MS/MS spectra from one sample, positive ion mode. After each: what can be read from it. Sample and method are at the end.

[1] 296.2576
279.2309: 314 "C18H31O2+ (loss of NH3)"
278.2458: 188
261.2214: 493 "C18H29O+ (loss of H2O + NH3)"
243.2108: 240 "C18H27+ (loss of 2 H2O + NH3)"
163.1482: 245 "C12H19+"
149.1327: 315 "C11H17+"
135.1170: 322 "C10H15+"
123.1169: 468 "C9H15+"
121.1012: 394 "C9H13+"
109.1013: 895 "C8H13+"
107.0855: 324 "C8H11+"
95.0856: 999 "C7H11+"
93.0699: 235 "C7H9+"
83.0857: 225 "C6H11+"
81.0701: 875 "C6H9+"
69.0702: 260 "C5H9+"
67.0546: 527 "C5H7+"
57.0704: 452 "C4H9+"
-> Ion formula C18H34NO2+; adduct and structure open. tR 258 s.

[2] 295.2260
277.2158: 846 "C18H29O2+ (loss of H2O)"
179.1431: 999 "C12H19O+"
167.1068: 768 "C10H15O2+"
161.1325: 314 "C12H17+"
135.1170: 580 "C10H15+"
131.0858: 371 "C10H11+"
121.1012: 462 "C9H13+"
109.1011: 325 "C8H13+"
107.0857: 414 "C8H11+"
105.0699: 851 "C8H9+"
99.0804: 472 "C6H11O+"
95.0856: 608 "C7H11+"
93.0700: 632 "C7H9+"
81.0700: 658 "C6H9+"
79.0545: 369 "C6H7+"
71.0859: 667 "C5H11+"
69.0701: 327 "C5H9+"
67.0546: 414 "C5H7+"
-> Ion C18H31O3+, likely [M+H]+ of C18H30O3; structure open. tR 270 s.

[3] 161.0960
161.0962: 999 "C11H13O+ precursor"
146.0730: 63 "C10H10O+•"
139.0267: 88
134.1054: 8
134.0813: 6
133.1012: 117 "C10H13+ (loss of CO)"
133.0653: 9 "C9H9O+ (loss of C2H4)"
121.0648: 31 "C8H9O+ (loss of C3H4)"
121.0161: 100
107.9391: 8
105.0699: 67 "C8H9+ (loss of C3H4O)"
73.0289: 9
69.0701: 8 "C5H9+ (loss of C6H4O)"
65.0637: 6
57.0130: 5
-> Ion formula C11H13O+; adduct and structure open. tR 254 s.

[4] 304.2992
304.2995: 999 "C21H38N+ precursor"
286.1507: 20
259.2090: 47
249.1486: 16
212.2375: 271 "C14H30N+ (loss of C7H8)"
109.1011: 19
101.0712: 50
97.1010: 18
91.0543: 481 "C7H7+"
83.0855: 26 "C6H11+"
71.0859: 15
69.0704: 24 "C5H9+"
58.0656: 168 "C3H8N+"
57.0705: 69 "C4H9+"
-> [M]+ of C21H38N: Benzododecinium, CCCCCCCCCCCC[N+](C)(C)Cc1ccccc1, or an isomer much like it. Likely class: Benzene and substituted derivatives. tR 270 s.
Structure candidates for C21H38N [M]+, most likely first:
- Benzododecinium, CCCCCCCCCCCC[N+](C)(C)Cc1ccccc1, p=93%
- something else, p=7%

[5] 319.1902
319.1898: 154 "C19H27O4+ precursor"
288.1672: 95
287.1638: 999 "C18H23O3+ (loss of CH4O)"
271.1328: 40
113.0234: 827 "C5H5O3+"
-> Ion C19H27O4+, likely [M+H]+ of C19H26O4; structure open. tR 259 s.
Structure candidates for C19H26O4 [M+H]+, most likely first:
- COC(=O)C=CC(=O)c1cc(C(C)(C)C)c(O)c(C(C)(C)C)c1 (in silico), p=16%
- something else, p=84%

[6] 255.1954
199.0968: 67
195.1380: 37
171.1381: 167 "C10H19O2+ (loss of C5H8O)"
127.0753: 272 "C7H11O2+"
109.1011: 32
83.0857: 32
80.9481: 37
57.0704: 999 "C4H9+"
-> Ion formula C15H27O3+; adduct and structure open. tR 248 s.

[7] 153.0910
153.0913: 999 "C9H13O2+ precursor"
137.0601: 194 "C8H9O2+ (loss of CH4)"
130.0170: 46
126.0664: 62
125.0600: 166 "C7H9O2+ (loss of C2H4)"
112.0868: 48
111.9686: 60
111.0443: 271 "C6H7O2+ (loss of C3H6)"
110.0713: 56
107.0493: 27 "C7H7O+ (loss of C2H6O)"
98.0073: 64
97.0649: 28 "C6H9O+ (loss of C3H4O)"
97.0098: 78
93.0337: 45 "C6H5O+ (loss of C3H8O)"
89.0020: 124
88.0045: 140
81.0701: 49 "C6H9+ (loss of C3H4O2)"
65.0390: 45 "C5H5+ (loss of C4H8O2)"
-> Ion formula C9H13O2+; adduct and structure open. tR 262 s.

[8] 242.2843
242.2843: 999 "C16H36N+ precursor"
85.1013: 198 "C6H13+"
71.0859: 306 "C5H11+"
57.0704: 414 "C4H9+"
-> Ion formula C16H36N+; adduct and structure open. Likely class: Organonitrogen compounds. tR 270 s.

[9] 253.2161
235.2058: 213 "C16H27O+ (loss of H2O)"
217.1957: 241 "C16H25+ (loss of 2 H2O)"
135.1168: 247 "C10H15+"
133.1010: 224 "C10H13+"
127.1119: 201 "C8H15O+"
123.1166: 281 "C9H15+"
111.1168: 215 "C8H15+"
109.1013: 641 "C8H13+"
97.1015: 390 "C7H13+"
95.0855: 658 "C7H11+"
93.0700: 124 "C7H9+"
85.1014: 127 "C6H13+"
83.0857: 595 "C6H11+"
81.0701: 637 "C6H9+"
69.0703: 750 "C5H9+"
67.0546: 260 "C5H7+"
57.0704: 999 "C4H9+"
55.0548: 185 "C4H7+"
-> Ion formula C16H29O2+; adduct and structure open. Likely class: Fatty Acyls. tR 270 s.

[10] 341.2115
341.2116: 145 "C22H29O3+ precursor"
286.1517: 50
285.1482: 663 "C18H21O3+ (loss of C4H8)"
230.0893: 60
229.0860: 999 "C14H13O3+"
57.0704: 125 "C4H9+"
-> Ion formula C22H29O3+; adduct and structure open. tR 248 s.

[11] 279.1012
252.0732: 41
251.0702: 517 "C16H11O3+ (loss of C2H4)"
233.0599: 185 "C16H9O2+ (loss of C2H6O)"
224.1279: 96
224.0789: 69
223.0756: 999 "C15H11O2+ (loss of C3H4O)"
205.0626: 47
196.0841: 36
195.0804: 515 "C14H11O+ (loss of C4H4O2)"
179.0858: 93 "C14H11+"
178.0777: 57
177.0700: 62 "C14H9+"
167.0856: 521 "C13H11+"
149.0234: 42 "C8H5O3+"
109.1011: 35
95.0856: 80
81.0700: 76 "C6H9+"
67.0546: 47 "C5H7+"
-> Ion C18H15O3+, likely [M+H]+ of C18H14O3; structure open. tR 262 s.
Structure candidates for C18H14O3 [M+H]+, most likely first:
- 2-ethoxy-3-phenylnaphthalene-1,4-dione, CCOC1=C(c2ccccc2)C(=O)c2ccccc2C1=O, p=34%
- 2-ethoxy-6-phenylnaphthalene-1,4-dione, CCOC1=CC(=O)c2cc(-c3ccccc3)ccc2C1=O, p=12%
- 2-(4-ethoxyphenyl)naphthalene-1,4-dione, CCOc1ccc(C2=CC(=O)c3ccccc3C2=O)cc1, p=5%
- 2-ethoxy-5-phenylnaphthalene-1,4-dione, CCOC1=CC(=O)c2c(cccc2-c2ccccc2)C1=O, p=3%
- something else, p=46%

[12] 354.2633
354.2646: 345 "C20H36NO4+ precursor"
312.2527: 723 "C18H34NO3+ (loss of C2H2O)"
294.2421: 158 "C18H32NO2+ (loss of C2H4O2)"
242.1388: 439 "C12H20NO4+"
224.1282: 329 "C12H18NO3+"
206.1180: 102
200.1282: 999 "C10H18NO3+"
196.1331: 86 "C11H18NO2+"
183.1018: 220 "C10H15O3+"
182.1177: 954 "C10H16NO2+"
165.0910: 222 "C10H13O2+"
164.1069: 91 "C10H14NO+"
154.1226: 83 "C9H16NO+"
137.0961: 115 "C9H13O+"
136.1123: 101 "C9H14N+"
109.1012: 109 "C8H13+"
71.0858: 288 "C5H11+"
57.0704: 269 "C4H9+"
-> Ion formula C20H36NO4+; adduct and structure open. tR 265 s.

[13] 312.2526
312.2530: 999 "C18H34NO3+ precursor"
294.2418: 52 "C18H32NO2+ (loss of H2O)"
270.2425: 383 "C16H32NO2+ (loss of C2H2O)"
252.2320: 194 "C16H30NO+ (loss of C2H4O2)"
235.2060: 93 "C16H27O+ (loss of C2H7NO2)"
217.1952: 72 "C16H25+ (loss of C2H9NO3)"
147.1170: 54 "C11H15+"
135.1173: 51 "C10H15+"
114.1278: 70 "C7H16N+"
109.1013: 86 "C8H13+"
97.1012: 96 "C7H13+"
95.0856: 124 "C7H11+"
83.0858: 110 "C6H11+"
81.0701: 98 "C6H9+"
80.9481: 74
69.0702: 156 "C5H9+"
60.0449: 334 "C2H6NO+"
57.0704: 103 "C4H9+"
-> Ion formula C18H34NO3+; adduct and structure open. tR 270 s.

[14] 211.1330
211.1327: 656 "C12H19O3+ precursor"
194.1263: 58
193.1225: 709 "C12H17O2+ (loss of H2O)"
168.0766: 139
165.1275: 380 "C11H17O+ (loss of CH2O2)"
155.0704: 999 "C8H11O3+ (loss of C4H8)"
137.0960: 171 "C9H13O+ (loss of C3H6O2)"
137.0598: 478 "C8H9O2+ (loss of C4H10O)"
113.0597: 164 "C6H9O2+ (loss of C6H10O)"
111.0441: 384 "C6H7O2+"
109.1013: 60 "C8H13+"
109.0650: 146 "C7H9O+"
105.0336: 103 "C7H5O+"
98.9843: 88
81.0700: 63 "C6H9+"
81.0337: 96 "C5H5O+"
57.0704: 424 "C4H9+"
57.0339: 108 "C3H5O+"
-> Ion formula C12H19O3+; adduct and structure open. tR 261 s.

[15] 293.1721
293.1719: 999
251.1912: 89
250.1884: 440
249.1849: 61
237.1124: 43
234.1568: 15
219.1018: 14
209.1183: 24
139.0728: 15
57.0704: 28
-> Not annotated. tR 252 s.

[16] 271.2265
217.1947: 393 "C16H25+ (loss of 3 H2O)"
137.1326: 368 "C10H17+"
135.1169: 263 "C10H15+"
123.1169: 378 "C9H15+"
121.1015: 244 "C9H13+"
111.1169: 457 "C8H15+"
109.1012: 832 "C8H13+"
99.0806: 229 "C6H11O+"
97.1013: 704 "C7H13+"
95.0856: 999 "C7H11+"
85.0650: 408 "C5H9O+"
83.0857: 665 "C6H11+"
81.0701: 779 "C6H9+"
71.0495: 742 "C4H7O+"
69.0702: 910 "C5H9+"
67.0547: 295 "C5H7+"
57.0704: 651 "C4H9+"
55.0548: 316 "C4H7+"
-> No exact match. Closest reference: FA 18:2;O ([M+H]+ 297.2424), shifted by -26.0157 (-C2H2). Ion C16H31O3+, neutral C16H30O3. Reads as C2H2 fewer. The scaffold is a hypothesis. tR 263 s.

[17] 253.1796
253.1799: 579 "C15H25O3+ precursor"
235.1696: 131 "C15H23O2+ (loss of H2O)"
221.1176: 102
197.1174: 999 "C11H17O3+ (loss of C4H8)"
179.1069: 315 "C11H15O2+ (loss of C4H10O)"
167.1068: 227 "C10H15O2+ (loss of C5H10O)"
165.0548: 276
137.0961: 46 "C9H13O+"
137.0593: 42 "C8H9O2+"
123.0440: 64 "C7H7O2+"
121.1013: 71 "C9H13+"
111.0442: 331 "C6H7O2+"
109.1011: 71 "C8H13+"
107.0855: 52 "C8H11+"
95.0855: 70 "C7H11+"
81.0701: 75 "C6H9+"
69.0702: 43 "C5H9+"
57.0704: 454 "C4H9+"
-> Ion C15H25O3+, likely [M+H]+ of C15H24O3; structure open. tR 254 s.

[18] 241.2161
241.2167: 416 "C15H29O2+ precursor"
205.1950: 504 "C15H25+ (loss of 2 H2O)"
165.1640: 283 "C12H21+ (loss of C3H8O2)"
163.1482: 239 "C12H19+ (loss of C3H10O2)"
149.1330: 318
135.1172: 268
123.1171: 464 "C9H15+"
121.1012: 405 "C9H13+"
111.0443: 319
109.1013: 999 "C8H13+"
107.0856: 313 "C8H11+"
97.1014: 255 "C7H13+"
95.0856: 818 "C7H11+"
83.0856: 391 "C6H11+"
81.0702: 335 "C6H9+"
71.0859: 259 "C5H11+"
69.0702: 539 "C5H9+"
57.0704: 337 "C4H9+"
-> Ion formula C15H29O2+; adduct and structure open. tR 254 s.

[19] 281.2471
221.1536: 300
137.1322: 261 "C10H17+"
135.1170: 277 "C10H15+"
135.0805: 266 "C9H11O+"
133.1011: 295 "C10H13+"
123.1172: 512 "C9H15+"
121.1016: 371 "C9H13+"
109.1012: 757 "C8H13+"
107.0855: 316 "C8H11+"
97.1012: 462 "C7H13+"
95.0856: 999 "C7H11+"
93.0699: 237 "C7H9+"
83.0856: 740 "C6H11+"
81.0699: 881 "C6H9+"
71.0858: 511 "C5H11+"
69.0703: 611 "C5H9+"
67.0545: 415 "C5H7+"
57.0704: 755 "C4H9+"
-> Ion formula C18H33O2+; adduct and structure open. tR 249 s.

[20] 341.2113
341.2120: 58 "C22H29O3+ precursor"
256.1415: 47
255.1380: 703 "C17H19O2+ (loss of C5H10O)"
227.1431: 39
199.1118: 77 "C14H15O+"
199.0755: 142 "C13H11O2+"
195.1381: 120 "C12H19O2+"
171.0804: 39
167.1432: 73 "C11H19O+"
159.0807: 45 "C11H11O+"
151.1483: 59 "C11H19+"
149.1327: 62 "C11H17+"
139.0755: 47 "C8H11O2+"
125.0964: 35
111.0805: 39
109.1013: 112 "C8H13+"
95.0856: 62 "C7H11+"
57.0704: 999 "C4H9+"
-> Ion formula C22H29O3+; adduct and structure open. tR 272 s.

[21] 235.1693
235.1694: 999 "C15H23O2+ precursor"
217.1590: 28 "C15H21O+ (loss of H2O)"
193.1588: 145 "C13H21O+ (loss of C2H2O)"
192.1511: 15
191.1436: 11 "C13H19O+ (loss of C2H4O)"
179.1068: 160 "C11H15O2+ (loss of C4H8)"
177.1276: 75 "C12H17O+ (loss of C3H6O)"
175.1485: 15 "C13H19+ (loss of C2H4O2)"
161.0962: 124 "C11H13O+ (loss of C4H10O)"
151.1112: 19 "C10H15O+ (loss of C5H8O)"
137.0962: 39 "C9H13O+ (loss of C6H10O)"
133.1014: 14 "C10H13+"
121.1013: 13 "C9H13+"
121.0648: 78 "C8H9O+"
109.1012: 12 "C8H13+"
107.0855: 22 "C8H11+"
95.0855: 10 "C7H11+"
57.0704: 179 "C4H9+"
-> Ion formula C15H23O2+; adduct and structure open. tR 260 s.

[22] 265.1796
265.1797: 311 "C16H25O3+ precursor"
247.1694: 125 "C16H23O2+ (loss of H2O)"
210.1206: 58
209.1174: 999 "C12H17O3+ (loss of C4H8)"
153.0547: 352 "C8H9O3+"
57.0704: 224 "C4H9+"
-> Ion formula C16H25O3+; adduct and structure open. Likely class: Benzene and substituted derivatives. tR 267 s.

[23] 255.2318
237.1853: 104
219.2111: 84 "C16H27+ (loss of 2 H2O)"
195.1375: 52
163.1485: 56
149.1326: 75
139.1119: 80 "C9H15O+"
135.1168: 87 "C10H15+"
121.1012: 84 "C9H13+"
109.1011: 60 "C8H13+"
97.1011: 80 "C7H13+"
95.0856: 101 "C7H11+"
93.0701: 62 "C7H9+"
83.0857: 144 "C6H11+"
81.0701: 78 "C6H9+"
80.9480: 67
71.0858: 91 "C5H11+"
69.0702: 121 "C5H9+"
57.0704: 999 "C4H9+"
-> Ion formula C16H31O2+; adduct and structure open. Likely class: Fatty Acyls. tR 255 s.

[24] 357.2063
357.2064: 999 "C22H29O4+ precursor"
329.2108: 65 "C21H29O3+ (loss of CO)"
302.1461: 34
301.1429: 342 "C18H21O4+ (loss of C4H8)"
297.1844: 92 "C20H25O2+ (loss of C2H4O2)"
273.1484: 128 "C17H21O3+ (loss of C5H8O)"
258.1249: 101 "C16H18O3+•"
241.1223: 137 "C16H17O2+"
217.0862: 227 "C13H13O3+"
202.0626: 43
185.0598: 176 "C12H9O2+"
57.0704: 830 "C4H9+"
-> Ion C22H29O4+, likely [M+H]+ of C22H28O4; structure open. tR 274 s.
Structure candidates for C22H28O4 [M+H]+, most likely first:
- COC1=CC(=C2C=C(OC)C=C(C(C)(C)C)C2=O)C(=O)C(C(C)(C)C)=C1, p=16%
- COC1=CC(=C2C=C(C(C)(C)C)C(=O)C(C(C)(C)C)=C2)C=C(OC)C1=O, p=11%
- COC1=CC(=C2C=C(C(C)(C)C)C(=O)C(C(C)(C)C)=C2)C(=O)C(OC)=C1, p=4%
- something else, p=69%

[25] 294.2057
277.2161: 34
238.1800: 57 "C14H24NO2+ (loss of C3H4O)"
222.1211: 55
221.1175: 999 "C13H17O3+ (loss of C4H11N)"
203.1067: 399
181.0860: 143 "C10H13O3+"
179.1434: 79 "C12H19O+"
179.1067: 97 "C11H15O2+"
175.1122: 81 "C12H15O+"
165.0548: 155 "C9H9O3+"
161.0961: 341 "C11H13O+"
136.0841: 89
135.0805: 535 "C9H11O+"
123.1169: 69 "C9H15+"
95.0856: 71 "C7H11+"
83.0856: 57 "C6H11+"
81.0701: 82 "C6H9+"
57.0704: 456 "C4H9+"
-> Ion C17H28NO3+, likely [M+NH4]+ of C17H24O3; structure open. tR 268 s.

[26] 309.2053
309.2050: 72 "C18H29O4+ precursor"
291.1959: 622 "C18H27O3+ (loss of H2O)"
245.1900: 601 "C17H25O+ (loss of CH2O2 + H2O)"
193.1226: 999 "C12H17O2+"
167.1433: 137 "C11H19O+"
147.1170: 157 "C11H15+"
143.0703: 226 "C7H11O3+"
121.1012: 145 "C9H13+"
109.1013: 71 "C8H13+"
95.0856: 80 "C7H11+"
83.0856: 132 "C6H11+"
82.9450: 138
81.0702: 80 "C6H9+"
80.9481: 277
79.0545: 131 "C6H7+"
71.0859: 80 "C5H11+"
69.0702: 79 "C5H9+"
57.0704: 291 "C4H9+"
-> Ion formula C18H29O4+; adduct and structure open. tR 267 s.

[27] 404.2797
386.2393: 60
385.2361: 130
359.1871: 33
342.2140: 195
341.2114: 999 "C22H29O3+ (loss of C2H9NO)"
301.1791: 53 "C19H25O3+"
288.1692: 59
271.1685: 44 "C18H23O2+"
255.1381: 463
246.1211: 55
245.1166: 250 "C15H17O3+"
195.1380: 169 "C12H19O2+"
149.0236: 61 "C8H5O3+"
109.1011: 53 "C8H13+"
101.0713: 34
95.0856: 38
57.0704: 667 "C4H9+"
-> Ion C24H38NO4+, likely [M+NH4]+ of C24H34O4; structure open. tR 273 s.

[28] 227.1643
227.1641: 39 "C13H23O3+ precursor"
143.1067: 111 "C8H15O2+ (loss of C5H8O)"
127.0754: 337 "C7H11O2+"
57.0704: 999 "C4H9+"
-> Ion formula C13H23O3+; adduct and structure open. tR 250 s.

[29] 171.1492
171.1493: 999 "C9H19N2O+ precursor"
148.9767: 149
147.9450: 88
142.1465: 79
130.9664: 126
130.0611: 413
107.9504: 26
100.1122: 592 "C6H14N+ (loss of C3H5NO)"
93.0700: 26
89.0710: 799 "C3H9N2O+ (loss of C6H10)"
88.9526: 79
88.9080: 35
83.0858: 166 "C6H11+ (loss of C3H8N2O)"
72.0811: 29
72.0447: 626 "C3H6NO+ (loss of C6H13N)"
55.0547: 45 "C4H7+"
-> Ion C9H19N2O+, likely [M+H]+ of C9H18N2O; structure open. tR 269 s.

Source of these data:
Source given for the study: environmental samples
Instrument: Q Exactive
Study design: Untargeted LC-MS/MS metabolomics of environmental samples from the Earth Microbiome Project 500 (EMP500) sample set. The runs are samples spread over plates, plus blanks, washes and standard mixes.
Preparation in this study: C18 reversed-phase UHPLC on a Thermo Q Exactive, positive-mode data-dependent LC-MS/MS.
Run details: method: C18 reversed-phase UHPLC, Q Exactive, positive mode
Project: EMP 500 Metabolomics
